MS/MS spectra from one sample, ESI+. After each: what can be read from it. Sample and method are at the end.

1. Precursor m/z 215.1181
70.0658 / 3, 98.0606 / 3, 130.0653 / 4, 139.0867 / 3, 160.1123 / 6 (C11H14N+ (C2HNO lost)), 169.0761 / 85 (C11H9N2+ (C2H6O lost)), 170.0964 / 11 (C12H12N+ (CH3NO lost)), 187.1230 / 100 (C12H15N2+ (CO lost)),
197.0711 / 2, 197.1074 / 2, 215.1180 / 52 (C13H15N2O+ (precursor))
Result: Ion formula C13H15N2O+; adduct and structure open. RT 2.8 min.

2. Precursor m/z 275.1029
69.0342 / 11 (C4H5O+), 84.0450 / 6 (C4H6NO+ (C10H9NO3 lost)), 86.0606 / 7 (C4H8NO+ (C10H7NO3 lost)), 112.0396 / 13 (C5H6NO2+ (C9H9NO2 lost)), 116.0496 / 4 (C8H6N+ (C6H9NO4 lost)), 130.0501 / 47 (C5H8NO3+ (C9H7NO lost)), 162.0551 / 8 (C9H8NO2+ (C5H7NO2 lost)), 172.0394 / 8 (C10H6NO2+ (C4H9NO2 lost)),
186.0912 / 3, 189.0658 / 3, 190.0499 / 8 (C10H8NO3+ (C4H7NO lost)), 197.0717 / 5 (C12H9N2O+ (C2H6O3 lost)), 201.0659 / 7 (C11H9N2O2+ (C3H6O2 lost)), 211.1230 / 29, 219.0764 / 4, 229.0973 / 100 (C13H13N2O2+ (CH2O2 lost)),
257.0904 / 34
Result: Ion C14H15N2O4+, likely [M+H]+ of C14H14N2O4; structure open. RT 2.8 min.

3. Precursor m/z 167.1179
55.0550 / 3, 68.0501 / 37 (C4H6N+ (C5H9NO lost)), 70.0658 / 19 (C4H8N+ (C5H7NO lost)), 72.0815 / 17 (C4H10N+ (C5H5NO lost)), 84.0813 / 4 (C5H10N+ (C4H5NO lost)), 84.9602 / 62, 100.0760 / 3, 102.9706 / 12,
107.0857 / 4, 120.9813 / 3, 121.1015 / 3, 125.0714 / 5 (C6H9N2O+ (C3H6 lost)), 139.0872 / 14 (C7H11N2O+ (C2H4 lost)), 139.1230 / 100 (C8H15N2+ (CO lost)), 143.9969 / 3, 149.1076 / 4 (C9H13N2+ (H2O lost)),
150.0914 / 5 (C9H12NO+ (NH3 lost)), 167.1182 / 60 (C9H15N2O+ (precursor))
Result: Ion formula C9H15N2O+; adduct and structure open. RT 2.8 min.

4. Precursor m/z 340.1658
74.0970 / 3, 122.0966 / 3, 149.1072 / 3, 163.1227 / 3, 190.1339 / 11 (C11H16N3+ (C8H6O3 lost)), 203.1059 / 5, 218.1288 / 100 (C12H16N3O+ (C7H6O2 lost)), 246.1236 / 55 (C13H16N3O2+ (C6H6O lost)),
340.1675 / 18 (C19H22N3O3+ (precursor))
Result: Best ion formula, uncertain: C19H22N3O3+. RT 2.8 min.

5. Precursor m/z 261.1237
70.0658 / 87 (C4H8N+ pyrrolinium (proline/pyrrolidine immonium)), 86.0970 / 8, 91.0547 / 4, 98.0605 / 28 (C5H8NO+ (C9H9NO2 lost)), 105.0704 / 5, 107.0495 / 30 (C7H7O+ hydroxybenzyl), 119.0493 / 4 (C8H7O+ (C6H10N2O2 lost)), 120.0810 / 27,
136.0758 / 100 (C8H10NO+ tyrosine immonium), 147.0439 / 5 (C9H7O2+ (C5H10N2O lost)), 154.0737 / 8, 155.0816 / 18 (C7H11N2O2+ (C7H6O lost)), 187.1237 / 4, 188.1075 / 4 (C12H14NO+ (C2H3NO2 lost)), 188.1441 / 5, 215.1185 / 4,
233.1289 / 6 (C13H17N2O2+ (CO lost)), 261.1248 / 38 (C14H17N2O3+ (precursor))
Result: [M+H]+, C14H16N2O3, Oc1ccc(CC2N=C(O)C3CCCN3C2=O)cc1, cyclo(tyrosyl-prolyl) [level 2]. RT 2.8 min.

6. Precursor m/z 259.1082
68.0501 / 3, 86.0606 / 18 (C4H8NO+ (C10H7NO2 lost)), 86.0969 / 11, 94.0292 / 18 (C5H4NO+ (C9H11NO2 lost)), 107.0494 / 3, 118.0654 / 3, 120.0810 / 23 (C8H10N+ (C6H5NO3 lost)), 136.0757 / 3,
144.0446 / 6 (C9H6NO+ (C5H9NO2 lost)), 146.0601 / 100 (C9H8NO+ (C5H7NO2 lost)), 152.0581 / 3, 153.0654 / 3, 165.0662 / 4, 181.0757 / 4, 213.1023 / 19 (C13H13N2O+ (CH2O2 lost)), 230.1047 / 7,
231.1126 / 3, 241.0970 / 38 (C14H13N2O2+ (H2O lost))
Result: Ion C14H15N2O3+, likely [M+H]+ of C14H14N2O3; structure open. RT 2.8 min.

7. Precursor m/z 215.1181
70.0659 / 2, 105.0703 / 7 (C8H9+ (C5H6N2O lost)), 130.0652 / 2, 139.0867 / 3, 160.1122 / 7 (C11H14N+ (C2HNO lost)), 169.0762 / 2, 170.0966 / 10 (C12H12N+ (CH3NO lost)), 172.1121 / 8 (C12H14N+ (HNCO lost)),
187.1230 / 100 (C12H15N2+ (CO lost)), 215.1181 / 53 (C13H15N2O+ (precursor))
Result: Ion formula C13H15N2O+; adduct and structure open. RT 2.9 min.

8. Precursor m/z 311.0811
68.0502 / 7 (C4H6N+), 92.0501 / 22 (C6H6N+), 108.0448 / 52 (C6H6NO+), 110.0602 / 3 (C6H8NO+), 127.0502 / 3 (C5H7N2O2+ (C7H8N2O2S lost)), 154.0611 / 5 (C6H8N3O2+ (C6H7NO2S lost)), 155.0690 / 7, 156.0115 / 77 (C6H6NO2S+ (C6H9N3O2 lost)),
156.0769 / 100 (C6H10N3O2+ (C6H5NO2S lost)), 173.0589 / 7, 218.0231 / 14 (C6H8N3O4S+ (C6H7N lost)), 230.0804 / 4, 241.1158 / 2, 245.1033 / 22 (C12H13N4O2+ (H2O2S lost)), 311.0811 / 64 (C12H15N4O4S+ (precursor))
Result: Level 2: Sulfadimethoxine | C12H14N4O4S | [M+H]+ | Nc1ccc(S(=O)(=O)Nc2cc(OC)nc(OC)n2)cc1 Could also be Sulfadoxine (COc1ncnc(NS(=O)(=O)c2ccc(N)cc2)c1OC). RT 2.9 min.

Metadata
Source: Bacillus subtilis
Treatment: sulfadimethoxine
Project: ChemProp2-Xenobiotic Metabolism
MassIVE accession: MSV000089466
